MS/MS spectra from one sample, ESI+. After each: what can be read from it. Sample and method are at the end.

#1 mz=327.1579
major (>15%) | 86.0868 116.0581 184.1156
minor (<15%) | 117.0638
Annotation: Unassigned. Eluted at 188 s.

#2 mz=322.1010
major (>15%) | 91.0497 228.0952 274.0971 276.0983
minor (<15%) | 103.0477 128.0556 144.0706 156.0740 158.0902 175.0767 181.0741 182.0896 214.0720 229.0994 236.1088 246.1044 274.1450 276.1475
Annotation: Unknown. Eluted at 194 s.

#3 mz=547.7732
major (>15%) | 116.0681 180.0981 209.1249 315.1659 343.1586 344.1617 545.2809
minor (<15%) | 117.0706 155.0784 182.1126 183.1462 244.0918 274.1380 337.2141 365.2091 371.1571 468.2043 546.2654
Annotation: No annotation. Eluted at 195 s.

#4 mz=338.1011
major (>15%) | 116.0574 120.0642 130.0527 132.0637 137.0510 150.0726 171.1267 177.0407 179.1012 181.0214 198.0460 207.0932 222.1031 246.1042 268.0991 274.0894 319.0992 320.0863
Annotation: No confident match or formula. Eluted at 188 s.

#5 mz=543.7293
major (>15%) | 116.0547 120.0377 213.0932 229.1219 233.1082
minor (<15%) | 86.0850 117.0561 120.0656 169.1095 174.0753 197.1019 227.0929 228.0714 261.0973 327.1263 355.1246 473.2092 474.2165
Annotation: Unknown. Eluted at 186 s.

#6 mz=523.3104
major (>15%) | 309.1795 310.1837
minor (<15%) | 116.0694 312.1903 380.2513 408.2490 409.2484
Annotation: Likely formula C26H42N4O7 ([M+H]+, ion C26H43N4O7+). Eluted at 200 s.
Assigned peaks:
- 408.2490 = C21H34N3O5+
- 309.1795 = C16H25N2O4+
- 116.0694 = C5H10NO2+

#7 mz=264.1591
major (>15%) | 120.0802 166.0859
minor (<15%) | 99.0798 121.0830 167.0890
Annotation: C15H21NO3, seen as [M+H]+. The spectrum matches Phe-C6:0, CCCCCC(=O)NC(Cc1ccccc1)C(=O)O (MSI level 2). Eluted at 196 s.
Assigned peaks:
- 166.0859 = C9H12NO2+ (piece *NC(Cc1ccccc1)C(=O)O)
- 120.0802 = C8H10N+ phenylalanine immonium
- 99.0798 = C6H11O+ (piece *C(=O)CCCCC)

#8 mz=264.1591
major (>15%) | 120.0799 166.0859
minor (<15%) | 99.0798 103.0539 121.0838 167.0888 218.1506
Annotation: Neutral formula C15H21NO3 ([M+H]+); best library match Phe-C6:0, SMILES CCCCCC(=O)NC(Cc1ccccc1)C(=O)O. Stereochemistry is not determined. Eluted at 197 s.
Assigned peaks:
- 166.0859 = C9H12NO2+ (piece *NC(Cc1ccccc1)C(=O)O)
- 120.0799 = C8H10N+ phenylalanine immonium
- 103.0539 = C8H7+
- 99.0798 = C6H11O+ (piece *C(=O)CCCCC)

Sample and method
Study organism: Homo sapiens
Instrument: maXis
Preparation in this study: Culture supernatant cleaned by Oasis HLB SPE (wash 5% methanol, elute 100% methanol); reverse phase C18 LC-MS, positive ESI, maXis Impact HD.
Setting: anaerobic
Material: culture supernatant
Method: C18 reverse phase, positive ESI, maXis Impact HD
Medium: tryptic soy broth
Strain: Clostridium aldenense WAL-18727
Extract: SPE, 100% methanol elution
Study: HMP cultures full set
